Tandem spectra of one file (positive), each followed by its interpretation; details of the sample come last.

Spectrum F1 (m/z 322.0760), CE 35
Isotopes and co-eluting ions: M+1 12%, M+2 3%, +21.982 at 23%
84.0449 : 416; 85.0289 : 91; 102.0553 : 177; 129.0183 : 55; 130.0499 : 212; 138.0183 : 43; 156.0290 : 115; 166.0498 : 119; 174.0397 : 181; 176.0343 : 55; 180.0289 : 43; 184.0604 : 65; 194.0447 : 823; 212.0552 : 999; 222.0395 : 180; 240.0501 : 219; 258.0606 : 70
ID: Assigned ions: 212.0552 C9H10NO5+, 194.0447 C9H8NO4+, 84.0449 C4H6NO+. Likely formula C11H15NO10 ([M+H]+, ion C11H16NO10+). Likely class: Carboxylic acids and derivatives. Elutes at 761 s.
Chance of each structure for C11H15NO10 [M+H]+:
- 30% O=C(O)CCC(NC(=O)CC(O)(CC(=O)O)C(=O)O)C(=O)O
- 23% O=C(O)CCC(NC(=O)C(O)(CC(=O)O)CC(=O)O)C(=O)O
- 5% NC(CCC(=O)O)C(=O)OC(CC(=O)O)(CC(=O)O)C(=O)O
- 42% other

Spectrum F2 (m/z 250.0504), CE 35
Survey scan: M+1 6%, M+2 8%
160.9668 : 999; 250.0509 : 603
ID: Composition C7H17KNO4S+; not identified further. Another ion of the same compound would help confirm this. Elutes at 1140 s.

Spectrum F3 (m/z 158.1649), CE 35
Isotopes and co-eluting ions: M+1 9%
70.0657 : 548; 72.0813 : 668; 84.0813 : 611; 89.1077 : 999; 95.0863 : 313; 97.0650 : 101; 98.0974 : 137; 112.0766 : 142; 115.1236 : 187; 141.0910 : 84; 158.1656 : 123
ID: Likely formula C8H19N3 ([M+H]+, ion C8H20N3+). Likely class: Organonitrogen compounds. Elutes at 1051 s.
Chance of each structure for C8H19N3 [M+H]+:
- 15% NCC=CCNCCCCN (in silico)
- 3% CNCCCNCC=CCN (in silico)
- 82% other

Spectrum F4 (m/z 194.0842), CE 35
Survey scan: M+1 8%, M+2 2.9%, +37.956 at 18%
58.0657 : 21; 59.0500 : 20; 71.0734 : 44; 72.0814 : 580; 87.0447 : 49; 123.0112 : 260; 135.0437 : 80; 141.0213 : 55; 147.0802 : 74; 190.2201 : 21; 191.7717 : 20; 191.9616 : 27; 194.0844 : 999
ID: Peaks explained: 123.0112 C3H7O3S+, 72.0814 C4H10N+. Ion formula probably C7H16NO3S+. Elutes at 1119 s.

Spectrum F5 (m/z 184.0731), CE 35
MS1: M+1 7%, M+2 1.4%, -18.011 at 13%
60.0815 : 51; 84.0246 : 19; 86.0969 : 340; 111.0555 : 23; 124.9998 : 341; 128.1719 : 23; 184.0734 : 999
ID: Phosphocholine, C[N+](C)(C)CCOP(=O)([O-])O; C5H15NO4P, [M]+. No standard was run. Elutes at 721 s.
Chance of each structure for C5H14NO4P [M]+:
- 95% Phosphocholine, C[N+](C)(C)CCOP(=O)([O-])O
- 5% other

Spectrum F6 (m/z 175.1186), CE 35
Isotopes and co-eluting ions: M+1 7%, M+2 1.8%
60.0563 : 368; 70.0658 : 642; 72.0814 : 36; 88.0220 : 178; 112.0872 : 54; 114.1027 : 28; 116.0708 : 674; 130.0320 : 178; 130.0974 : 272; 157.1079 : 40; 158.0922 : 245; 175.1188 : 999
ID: Fragment formulas: 116.0708 C5H10NO2+, 70.0658 C4H8N+. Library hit: Arginine; C6H14N4O2; [M+H]+; N=C(N)NCCCC(N)C(=O)O. Compound class: Organic acids and derivatives > Carboxylic acids and derivatives. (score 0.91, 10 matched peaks). Elutes at 758 s.

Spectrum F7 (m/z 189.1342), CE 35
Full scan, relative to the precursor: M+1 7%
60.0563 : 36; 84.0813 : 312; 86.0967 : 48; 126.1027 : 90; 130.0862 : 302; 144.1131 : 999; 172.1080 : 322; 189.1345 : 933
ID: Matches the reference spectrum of Homoarginine. Formula C7H16N4O2, ion [M+H]+, structure N=C(N)NCCCCC(N)C(=O)O. Class: Organic acids and derivatives > Carboxylic acids and derivatives. Elutes at 797 s.

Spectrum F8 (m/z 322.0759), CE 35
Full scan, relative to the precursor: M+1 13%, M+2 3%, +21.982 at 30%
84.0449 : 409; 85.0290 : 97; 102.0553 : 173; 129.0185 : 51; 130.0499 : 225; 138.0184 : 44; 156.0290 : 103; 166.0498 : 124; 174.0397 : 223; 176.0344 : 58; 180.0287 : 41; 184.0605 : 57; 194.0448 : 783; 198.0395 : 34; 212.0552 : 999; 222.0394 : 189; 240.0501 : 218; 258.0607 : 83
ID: Likely formula C11H15NO10 ([M+H]+, ion C11H16NO10+). Likely class: Carboxylic acids and derivatives. Elutes at 738 s.
Chance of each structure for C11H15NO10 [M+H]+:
- 30% O=C(O)CCC(NC(=O)CC(O)(CC(=O)O)C(=O)O)C(=O)O
- 23% O=C(O)CCC(NC(=O)C(O)(CC(=O)O)CC(=O)O)C(=O)O
- 5% NC(CCC(=O)O)C(=O)OC(CC(=O)O)(CC(=O)O)C(=O)O
- 42% other

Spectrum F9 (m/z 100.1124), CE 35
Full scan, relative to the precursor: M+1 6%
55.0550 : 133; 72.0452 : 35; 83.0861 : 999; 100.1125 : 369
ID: Fragments: 83.0861 C6H11+, 55.0550 C4H7+. Composition C6H14N+; not identified further. Likely class: Organonitrogen compounds. Elutes at 686 s.

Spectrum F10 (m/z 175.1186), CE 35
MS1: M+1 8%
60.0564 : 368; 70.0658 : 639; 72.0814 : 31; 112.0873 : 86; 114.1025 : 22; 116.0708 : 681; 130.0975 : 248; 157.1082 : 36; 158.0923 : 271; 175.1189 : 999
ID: Neutral formula C6H14N4O2 ([M+H]+); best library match Arginine, SMILES N=C(N)NCCCC(N)C(=O)O. Belongs to Organic acids and derivatives / Carboxylic acids and derivatives. Elutes at 781 s.

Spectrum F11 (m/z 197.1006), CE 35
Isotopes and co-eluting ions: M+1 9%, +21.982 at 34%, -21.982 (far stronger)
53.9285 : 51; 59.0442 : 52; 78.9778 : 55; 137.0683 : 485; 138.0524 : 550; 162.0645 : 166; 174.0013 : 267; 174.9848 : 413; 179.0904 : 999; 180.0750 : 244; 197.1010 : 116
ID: The precursor loses H3N (ammonia) to 180.0750, H2O (water) to 179.0904. Tentative: Arginine (C6H14N4O2, [M+Na]+), N=C(N)NCCCC(N)C(=O)O, or a close isomer. (Organic acids and derivatives > Carboxylic acids and derivatives). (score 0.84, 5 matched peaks). Elutes at 781 s.

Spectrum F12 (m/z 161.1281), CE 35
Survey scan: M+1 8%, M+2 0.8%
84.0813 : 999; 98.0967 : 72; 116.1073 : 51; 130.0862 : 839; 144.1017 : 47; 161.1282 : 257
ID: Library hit: N-Methyllysine; C7H16N2O2; [M+H]+; CNCCCCC(N)C(=O)O. Regioisomers cannot be ruled out by MS2. Belongs to Carboxylic acids and derivatives. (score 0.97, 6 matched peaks). Elutes at 710 s.

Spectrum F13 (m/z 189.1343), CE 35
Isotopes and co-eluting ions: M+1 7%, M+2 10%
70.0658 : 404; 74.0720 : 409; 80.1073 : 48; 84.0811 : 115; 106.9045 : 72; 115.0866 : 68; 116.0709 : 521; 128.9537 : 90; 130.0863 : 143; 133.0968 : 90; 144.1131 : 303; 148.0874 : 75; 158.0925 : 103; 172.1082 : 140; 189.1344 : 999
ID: Neutral formula C7H16N4O2 ([M+H]+); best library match Targinine, SMILES CNC(=N)NCCCC(N)C(=O)O. Compound class: Organic acids and derivatives > Carboxylic acids and derivatives. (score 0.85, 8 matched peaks). Elutes at 718 s.

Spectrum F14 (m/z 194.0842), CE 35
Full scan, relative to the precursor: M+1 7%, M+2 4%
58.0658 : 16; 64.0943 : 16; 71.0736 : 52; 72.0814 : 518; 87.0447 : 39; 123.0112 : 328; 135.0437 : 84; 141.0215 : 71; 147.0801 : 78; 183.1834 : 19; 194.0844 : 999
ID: Ion formula probably C7H16NO3S+. Elutes at 1071 s.

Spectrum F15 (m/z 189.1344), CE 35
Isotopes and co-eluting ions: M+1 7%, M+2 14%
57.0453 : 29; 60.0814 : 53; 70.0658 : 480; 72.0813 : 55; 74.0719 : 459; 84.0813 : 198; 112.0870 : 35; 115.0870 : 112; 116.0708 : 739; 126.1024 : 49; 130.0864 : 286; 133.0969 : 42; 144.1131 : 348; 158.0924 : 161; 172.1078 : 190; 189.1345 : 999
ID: [M+H]+, C7H16N4O2, CNC(=N)NCCCC(N)C(=O)O, Targinine [level 2] No standard was run, so an isomer is possible. Class: Carboxylic acids and derivatives. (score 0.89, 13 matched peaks). Elutes at 693 s.

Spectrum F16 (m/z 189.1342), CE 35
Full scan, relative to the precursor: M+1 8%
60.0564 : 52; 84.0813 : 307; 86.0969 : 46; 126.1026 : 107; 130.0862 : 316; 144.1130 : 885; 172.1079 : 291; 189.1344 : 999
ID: Homoarginine, C7H16N4O2, [M+H]+, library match (level 2). SMILES N=C(N)NCCCCC(N)C(=O)O Isomers are not excluded. (Organic acids and derivatives > Carboxylic acids and derivatives). Elutes at 820 s.

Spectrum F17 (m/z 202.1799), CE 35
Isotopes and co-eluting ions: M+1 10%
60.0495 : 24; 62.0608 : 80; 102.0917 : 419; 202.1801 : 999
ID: Composition C11H24NO2+; not identified further. Elutes at 894 s.
Chance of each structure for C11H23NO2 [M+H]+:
- 23% 4-Hydroxy-1-(2-hydroxyethyl)-2,2,6,6-tetramethylpiperidine, CC1(C)CC(O)CC(C)(C)N1CCO
- 77% other

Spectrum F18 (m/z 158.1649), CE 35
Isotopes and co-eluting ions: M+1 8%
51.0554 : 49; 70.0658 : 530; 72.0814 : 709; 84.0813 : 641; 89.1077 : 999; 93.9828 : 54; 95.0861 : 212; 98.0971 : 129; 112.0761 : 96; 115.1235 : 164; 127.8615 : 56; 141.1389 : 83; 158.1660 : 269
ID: Likely formula C8H19N3 ([M+H]+, ion C8H20N3+). Likely class: Organonitrogen compounds. Elutes at 1075 s.
Chance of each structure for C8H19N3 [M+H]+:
- 15% NCC=CCNCCCCN (in silico)
- 3% CNCCCNCC=CCN (in silico)
- 82% other

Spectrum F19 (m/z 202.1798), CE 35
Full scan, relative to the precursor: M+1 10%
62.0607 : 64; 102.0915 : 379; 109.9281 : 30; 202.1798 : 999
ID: Composition C11H24NO2+; not identified further. Elutes at 1002 s.
Chance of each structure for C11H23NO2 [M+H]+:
- 24% 4-Hydroxy-1-(2-hydroxyethyl)-2,2,6,6-tetramethylpiperidine, CC1(C)CC(O)CC(C)(C)N1CCO
- 76% other

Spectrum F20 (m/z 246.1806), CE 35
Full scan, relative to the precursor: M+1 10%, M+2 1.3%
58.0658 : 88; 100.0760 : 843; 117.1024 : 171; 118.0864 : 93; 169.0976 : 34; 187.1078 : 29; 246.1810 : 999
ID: Likely formula C11H24N3O3 ([M]+, ion C11H24N3O3+). Likely class: Carboxylic acids and derivatives. Elutes at 774 s.
Chance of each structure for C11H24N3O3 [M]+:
- 22% C[N+](C)(C)CC(=O)NCCCCC(N)C(=O)O
- 12% C[N+](C)(C)CC(=O)NC(CCCCN)C(=O)O (in silico)
- 66% other

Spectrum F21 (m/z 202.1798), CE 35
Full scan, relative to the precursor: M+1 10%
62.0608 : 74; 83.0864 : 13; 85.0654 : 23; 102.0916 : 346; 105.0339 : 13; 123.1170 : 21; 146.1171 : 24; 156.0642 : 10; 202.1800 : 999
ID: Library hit: 4-Hydroxy-1-(2-hydroxyethyl)-2,2,6,6-tetramethylpiperidine; C11H23NO2; [M+H]+; CC1(C)CC(O)CC(C)(C)N1CCO. Regioisomers cannot be ruled out by MS2. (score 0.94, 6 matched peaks). Elutes at 1372 s.

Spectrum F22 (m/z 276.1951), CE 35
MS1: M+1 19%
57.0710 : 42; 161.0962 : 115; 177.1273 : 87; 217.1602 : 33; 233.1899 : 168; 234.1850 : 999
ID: Composition C17H26NO2+; not identified further. Elutes at 1365 s.

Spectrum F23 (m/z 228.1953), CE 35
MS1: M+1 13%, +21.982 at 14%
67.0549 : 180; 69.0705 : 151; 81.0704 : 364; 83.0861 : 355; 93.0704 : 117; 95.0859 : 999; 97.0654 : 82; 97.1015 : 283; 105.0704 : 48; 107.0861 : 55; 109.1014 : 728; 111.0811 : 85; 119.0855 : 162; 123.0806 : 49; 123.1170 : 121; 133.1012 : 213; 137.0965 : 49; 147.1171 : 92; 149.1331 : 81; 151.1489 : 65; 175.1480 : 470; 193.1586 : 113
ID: Composition C13H26NO2+; not identified further. Likely class: Fatty Acyls. Elutes at 1378 s.

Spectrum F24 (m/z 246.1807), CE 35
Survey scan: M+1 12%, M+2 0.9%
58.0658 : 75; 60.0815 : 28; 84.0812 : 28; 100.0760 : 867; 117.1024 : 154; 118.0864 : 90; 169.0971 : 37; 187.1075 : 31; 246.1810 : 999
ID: Likely formula C11H24N3O3 ([M]+, ion C11H24N3O3+). Likely class: Carboxylic acids and derivatives. Elutes at 751 s.
Chance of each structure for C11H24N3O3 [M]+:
- 22% C[N+](C)(C)CC(=O)NCCCCC(N)C(=O)O
- 12% C[N+](C)(C)CC(=O)NC(CCCCN)C(=O)O (in silico)
- 66% other

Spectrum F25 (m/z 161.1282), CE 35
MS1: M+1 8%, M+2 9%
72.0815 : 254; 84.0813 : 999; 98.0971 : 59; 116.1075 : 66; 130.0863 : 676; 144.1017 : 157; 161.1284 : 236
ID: Main product ions: 144.1017 C7H14NO2+, 130.0863 C6H12NO2+, 116.1075 C6H14NO+, 84.0813 C5H10N+. Level 2: N-Methyllysine | C7H16N2O2 | [M+H]+ | CNCCCCC(N)C(=O)O. Class: Organic acids and derivatives / Carboxylic acids and derivatives. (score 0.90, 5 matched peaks). Elutes at 686 s.

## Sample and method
Source: Mus musculus
MS platform: Thermo Q Exactive Orbitrap
Preparation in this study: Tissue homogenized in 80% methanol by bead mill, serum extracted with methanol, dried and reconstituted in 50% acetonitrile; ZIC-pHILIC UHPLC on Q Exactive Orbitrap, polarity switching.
Genotype: wild type dam
Material: fetal brain
Time: embryonic day 15
Treatment: 13C-glucose infusion of dam for 3 hours
Health: normal pregnancy (euglycemic)
Title: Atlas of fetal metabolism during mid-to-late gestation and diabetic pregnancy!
